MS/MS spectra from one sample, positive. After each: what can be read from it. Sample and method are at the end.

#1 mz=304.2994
91.0543:357 <C7H7+>
113.0596:46
121.0648:54
212.2371:250 <C14H30N+>
304.2994:999 <C21H38N+ (precursor)>
Result: Benzododecinium, CCCCCCCCCCCC[N+](C)(C)Cc1ccccc1 or a close isomer (C21H38N, [M]+). Likely class: Benzene and substituted derivatives. (p = 0.96). Elutes at 3.9 min.
Structure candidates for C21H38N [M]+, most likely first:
  Benzododecinium, CCCCCCCCCCCC[N+](C)(C)Cc1ccccc1 0.49
  something else 0.51

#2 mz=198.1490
100.0759:43 <C5H10NO+>
101.0602:55 <C5H9O2+>
123.0805:533 <C8H11O+>
124.0842:40
125.0958:109 <C8H13O+>
148.9773:441
153.1396:57
163.1119:313 <C11H15O+>
181.1226:151 <C11H17O2+>
198.1489:999 <C11H20NO2+ (precursor)>
Result: The ion is C11H20NO2+. (p = 0.97). Elutes at 4.0 min.

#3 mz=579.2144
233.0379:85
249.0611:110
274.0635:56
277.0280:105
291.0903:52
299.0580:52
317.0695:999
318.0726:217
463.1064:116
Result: No annotation. Elutes at 4.2 min.

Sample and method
Organism or sample type: Homo sapiens
Acquired on: Q Exactive
Extract: methanol, then water/methanol 4:1
Method: HILIC positive DDA Q Exactive
Material: sputum
Clinical group: cystic fibrosis
Treatment: tobramycin
Dataset: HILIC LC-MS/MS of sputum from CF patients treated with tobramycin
Tags: Cystic fibrosis, HILIC, Sputum
